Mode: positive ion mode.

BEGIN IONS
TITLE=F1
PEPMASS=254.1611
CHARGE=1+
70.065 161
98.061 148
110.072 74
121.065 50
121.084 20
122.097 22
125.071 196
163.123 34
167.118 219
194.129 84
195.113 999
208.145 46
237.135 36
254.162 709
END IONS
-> Composition C11H20N5O2+; not identified further. Confidence 1.00. CE 27.5.
Peak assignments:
  70.065 C4H8N+
  98.061 C5H8NO+
  110.072 C5H8N3+
  121.065 C8H9O+
  125.071 C6H9N2O+
  167.118 C9H15N2O+ (loss of C2H5N3O)
  194.129 C10H16N3O+ (loss of CH4N2O)
  195.113 C10H15N2O2+ (loss of CH5N3)
  254.162 precursor

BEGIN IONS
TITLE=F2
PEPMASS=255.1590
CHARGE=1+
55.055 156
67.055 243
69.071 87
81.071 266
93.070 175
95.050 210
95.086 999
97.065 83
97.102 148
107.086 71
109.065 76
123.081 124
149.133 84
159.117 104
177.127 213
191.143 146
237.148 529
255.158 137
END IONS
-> Composition C14H23O4+; not identified further. Confidence 1.00. CE 27.5.
Peak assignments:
  55.055 C4H7+
  67.055 C5H7+
  69.071 C5H9+
  81.071 C6H9+
  93.070 C7H9+
  95.050 C6H7O+
  95.086 C7H11+
  97.065 C6H9O+
  97.102 C7H13+
  107.086 C8H11+
  109.065 C7H9O+
  123.081 C8H11O+
  149.133 C11H17+
  159.117 C12H15+ (loss of C2H8O4)
  177.127 C12H17O+ (loss of C2H6O3)
  191.143 C13H19O+ (loss of CH2O2 + H2O)
  237.148 C14H21O3+ (loss of H2O)
  255.158 precursor

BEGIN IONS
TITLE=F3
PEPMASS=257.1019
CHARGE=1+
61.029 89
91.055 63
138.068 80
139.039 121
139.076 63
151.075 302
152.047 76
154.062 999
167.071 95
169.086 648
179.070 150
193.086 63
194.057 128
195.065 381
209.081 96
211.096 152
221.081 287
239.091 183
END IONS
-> C12H17O6+; most likely C12H16O6 as [M+H]+. No structure assigned. Class: Organooxygen compounds. Confidence 0.97. CE 27.5.
Possible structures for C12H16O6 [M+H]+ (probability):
  COc1cc(C(=O)C(O)CO)cc(OC)c1OC (in silico) (12%)
  other (88%)
Peak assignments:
  61.029 C2H5O2+
  91.055 C7H7+
  139.039 C7H7O3+
  139.076 C8H11O2+
  151.075 C9H11O2+
  154.062 C8H10O3+•
  167.071 C9H11O3+ (loss of C3H6O3)
  169.086 C9H13O3+ (loss of C3H4O3)
  179.070 C10H11O3+ (loss of C2H6O3)
  193.086 C11H13O3+ (loss of CH2O2 + H2O)
  194.057 C10H10O4+•
  195.065 C10H11O4+ (loss of C2H6O2)
  209.081 C11H13O4+ (loss of CH4O2)
  211.096 C11H15O4+ (loss of CH2O2)
  221.081 C12H13O4+ (loss of 2 H2O)
  239.091 C12H15O5+ (loss of H2O)

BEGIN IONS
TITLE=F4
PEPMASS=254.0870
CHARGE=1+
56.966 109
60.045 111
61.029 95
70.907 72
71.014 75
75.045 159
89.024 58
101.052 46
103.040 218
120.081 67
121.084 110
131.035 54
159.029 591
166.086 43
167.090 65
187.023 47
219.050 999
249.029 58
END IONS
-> C8H16NO8+; most likely C8H12O8 as [M+NH4]+. No structure assigned. Confidence 0.97. CE 27.5.
Peak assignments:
  61.029 C2H5O2+
  71.014 C3H3O2+
  75.045 C3H7O2+
  89.024 C3H5O3+
  103.040 C4H7O3+
  131.035 C5H7O4+
  159.029 C6H7O5+ (loss of C2H9NO3)
  187.023 C7H7O6+ (loss of CH9NO2)
  219.050 C8H11O7+ (loss of H2O + NH3)

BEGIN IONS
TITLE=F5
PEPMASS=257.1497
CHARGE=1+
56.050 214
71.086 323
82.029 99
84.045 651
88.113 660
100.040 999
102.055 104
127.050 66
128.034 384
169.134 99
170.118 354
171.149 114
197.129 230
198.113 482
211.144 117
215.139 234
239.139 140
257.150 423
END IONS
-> Composition C12H21N2O4+; not identified further. Confidence 0.96. CE 27.5.
Peak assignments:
  56.050 C3H6N+
  71.086 C5H11+
  82.029 C4H4NO+
  84.045 C4H6NO+
  88.113 C5H14N+
  100.040 C4H6NO2+
  102.055 C4H8NO2+
  127.050 C5H7N2O2+
  128.034 C5H6NO3+
  169.134 C9H17N2O+ (loss of C3H4O3)
  170.118 C9H16NO2+ (loss of C3H5NO2)
  171.149 C9H19N2O+ (loss of C3H2O3)
  197.129 C10H17N2O2+ (loss of C2H4O2)
  198.113 C10H16NO3+ (loss of C2H5NO)
  211.144 C11H19N2O2+ (loss of CH2O2)
  215.139 C10H19N2O3+ (loss of C2H2O)
  239.139 C12H19N2O3+ (loss of H2O)
  257.150 precursor

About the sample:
Study organism: Hemerocallis fulva
Acquired on: Q Exactive
Title: Reference metabolome of Hemerocallis fulva, several tissues, redundant spectra removed
